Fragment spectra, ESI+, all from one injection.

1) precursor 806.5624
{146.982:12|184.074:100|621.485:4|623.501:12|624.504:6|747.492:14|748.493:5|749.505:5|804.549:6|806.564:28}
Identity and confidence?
Likely formula C46H80NO8P ([M+H]+, ion C46H81NO8P+). RT 8.9 min.

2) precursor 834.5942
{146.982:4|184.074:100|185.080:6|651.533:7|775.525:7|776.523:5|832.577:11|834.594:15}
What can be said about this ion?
[M+H]+ of PC 40:6, C48H84NO8P. RT 8.9 min.
Annotated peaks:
- m/z 776.523 C44H75NO8P+ (C4H10 lost)

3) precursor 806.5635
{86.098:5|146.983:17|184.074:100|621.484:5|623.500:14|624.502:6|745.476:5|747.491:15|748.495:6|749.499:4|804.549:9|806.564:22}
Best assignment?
Likely formula C46H80NO8P ([M+H]+, ion C46H81NO8P+). RT 8.9 min.

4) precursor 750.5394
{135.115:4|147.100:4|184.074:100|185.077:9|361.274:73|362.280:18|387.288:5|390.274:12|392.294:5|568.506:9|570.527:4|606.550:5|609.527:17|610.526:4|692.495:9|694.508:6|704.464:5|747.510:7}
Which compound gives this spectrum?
The ion is C43H77NO7P+. RT 8.9 min.
Annotated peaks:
- m/z 609.527 C41H69O3+
- m/z 606.550 C38H72NO4+
- m/z 570.527 C38H68NO2+
- m/z 392.294 C20H43NO4P+
- m/z 361.274 C23H37O3+

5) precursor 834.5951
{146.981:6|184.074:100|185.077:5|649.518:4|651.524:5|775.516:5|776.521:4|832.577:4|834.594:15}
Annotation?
[M+H]+ of PC 40:6, C48H84NO8P. RT 8.9 min.
Annotated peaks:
- m/z 649.518 C36H74O7P+

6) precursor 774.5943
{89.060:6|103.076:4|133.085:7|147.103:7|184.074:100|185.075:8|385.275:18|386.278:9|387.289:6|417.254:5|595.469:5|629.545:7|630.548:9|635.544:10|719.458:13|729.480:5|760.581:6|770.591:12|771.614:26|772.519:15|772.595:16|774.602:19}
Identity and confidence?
Lipid: PC 35:1 (C43H84NO8P, [M+H]+). RT 8.9 min.
Annotated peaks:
- m/z 774.602 C43H85NO8P+ (precursor)
- m/z 630.548 C40H72NO4+
- m/z 387.289 C25H39O3+
- m/z 147.103 C7H15O3+
- m/z 103.076 C5H11O2+

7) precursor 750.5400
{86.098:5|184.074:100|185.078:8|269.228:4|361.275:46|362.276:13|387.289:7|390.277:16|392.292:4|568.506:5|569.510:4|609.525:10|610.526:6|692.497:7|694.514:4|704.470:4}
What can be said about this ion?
The ion is C43H77NO7P+. RT 8.9 min.
Annotated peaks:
- m/z 610.526 C40H68NO3+
- m/z 390.277 C20H41NO4P+
- m/z 361.275 C23H37O3+
- m/z 269.228 C20H29+
- m/z 86.098 C5H12N+

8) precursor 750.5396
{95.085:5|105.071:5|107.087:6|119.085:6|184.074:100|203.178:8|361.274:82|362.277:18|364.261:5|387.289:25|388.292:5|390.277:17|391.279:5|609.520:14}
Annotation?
The ion is C43H77NO7P+. Likely class: Glycerophospholipids. RT 9.0 min.
Annotated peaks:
- m/z 390.277 C24H38O4+•
- m/z 364.261 C18H39NO4P+
- m/z 107.087 C8H11+
- m/z 105.071 C8H9+
- m/z 95.085 C7H11+

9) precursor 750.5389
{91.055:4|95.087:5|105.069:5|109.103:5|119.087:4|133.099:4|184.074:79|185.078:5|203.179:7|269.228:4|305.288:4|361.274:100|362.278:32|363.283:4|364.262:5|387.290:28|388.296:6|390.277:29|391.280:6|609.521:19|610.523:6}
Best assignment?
The ion is C43H77NO7P+. Likely class: Glycerophospholipids. RT 9.1 min.
Annotated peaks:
- m/z 390.277 C24H38O4+•
- m/z 387.290 C25H39O3+
- m/z 364.262 C18H39NO4P+
- m/z 361.274 C23H37O3+
- m/z 269.228 C20H29+
- m/z 109.103 C8H13+
- m/z 95.087 C7H11+
- m/z 91.055 C7H7+

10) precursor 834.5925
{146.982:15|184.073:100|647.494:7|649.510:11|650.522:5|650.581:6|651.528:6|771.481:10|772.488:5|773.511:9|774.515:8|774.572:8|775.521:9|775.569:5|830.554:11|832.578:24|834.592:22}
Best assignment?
[M+H]+ of PC 40:6, C48H84NO8P. RT 9.1 min.
Annotated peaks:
- m/z 775.569 C46H80O7P+ (C2H5NO lost)

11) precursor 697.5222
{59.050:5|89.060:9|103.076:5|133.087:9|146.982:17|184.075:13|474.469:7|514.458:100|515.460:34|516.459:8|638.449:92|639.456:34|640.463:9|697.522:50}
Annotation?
Likely formula C37H75N2O6P ([M+Na]+, ion C37H75N2NaO6P+). RT 9.2 min.
Annotated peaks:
- m/z 697.522 C37H75N2NaO6P+ (precursor)
- m/z 103.076 C5H11O2+
- m/z 59.050 C3H7O+

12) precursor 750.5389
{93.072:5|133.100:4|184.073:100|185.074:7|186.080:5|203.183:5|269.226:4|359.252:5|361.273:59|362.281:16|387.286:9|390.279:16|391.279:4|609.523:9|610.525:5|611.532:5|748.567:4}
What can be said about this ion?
The ion is C43H77NO7P+. RT 9.3 min.
Annotated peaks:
- m/z 610.525 C40H68NO3+
- m/z 390.279 C20H41NO4P+

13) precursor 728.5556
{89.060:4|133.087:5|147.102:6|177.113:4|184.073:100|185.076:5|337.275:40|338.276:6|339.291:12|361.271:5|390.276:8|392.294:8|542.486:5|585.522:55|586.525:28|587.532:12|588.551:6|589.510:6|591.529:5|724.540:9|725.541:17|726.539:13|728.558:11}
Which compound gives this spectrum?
The ion is C41H79NO7P+. Likely class: Glycerophospholipids. RT 9.3 min.
Annotated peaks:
- m/z 728.558 C41H79NO7P+ (precursor)
- m/z 588.551 C35H75NO3P+
- m/z 586.525 C38H68NO3+
- m/z 392.294 C20H43NO4P+
- m/z 339.291 C21H39O3+
- m/z 337.275 C21H37O3+
- m/z 147.102 C7H15O3+

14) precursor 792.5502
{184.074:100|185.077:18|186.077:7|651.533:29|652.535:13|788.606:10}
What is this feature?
The ion is C45H79NO8P+. Likely class: Glycerophospholipids. RT 9.4 min.

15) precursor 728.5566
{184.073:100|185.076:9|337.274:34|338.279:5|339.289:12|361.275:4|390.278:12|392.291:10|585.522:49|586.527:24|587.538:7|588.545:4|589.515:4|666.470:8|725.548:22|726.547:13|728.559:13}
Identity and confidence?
The ion is C41H79NO7P+. RT 9.4 min.
Annotated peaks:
- m/z 728.559 C41H79NO7P+ (precursor)
- m/z 390.278 C20H41NO4P+
- m/z 361.275 C23H37O3+
- m/z 337.274 C21H37O3+

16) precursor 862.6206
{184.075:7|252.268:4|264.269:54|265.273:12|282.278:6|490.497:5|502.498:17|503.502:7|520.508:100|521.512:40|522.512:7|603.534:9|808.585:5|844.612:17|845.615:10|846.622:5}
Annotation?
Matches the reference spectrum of Hex2Cer 18:1;O2/16:0: C46H87NO13, ion [M+H]+. RT 9.5 min.
Annotated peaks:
- m/z 264.269 C18H34N+

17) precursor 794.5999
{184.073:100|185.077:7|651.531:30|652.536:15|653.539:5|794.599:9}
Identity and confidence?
ether phosphatidylcholine; PC O-38:5; C46H84NO7P; [M+H]+. Sum composition; the individual chains are not resolved. RT 9.5 min.

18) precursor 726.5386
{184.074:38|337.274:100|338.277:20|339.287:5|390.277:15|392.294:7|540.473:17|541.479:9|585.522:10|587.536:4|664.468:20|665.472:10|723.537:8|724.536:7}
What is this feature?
The ion is C41H77NO7P+. RT 9.5 min.
Annotated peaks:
- m/z 540.473 C40H60+•
- m/z 392.294 C20H43NO4P+
- m/z 390.277 C24H38O4+•
- m/z 337.274 C21H37O3+

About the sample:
Organism or sample type: Homo sapiens
Instrument: maXis
Preparation in this study: Stool extracted overnight at 4 C in 70% methanol with sulfamethoxazole standard, diluted 1:4; Kinetex C18 UPLC, Bruker maxis qTOF, positive mode, data-dependent MS2.
Material: blood serum
Clinical group: inflammatory bowel disease
Title: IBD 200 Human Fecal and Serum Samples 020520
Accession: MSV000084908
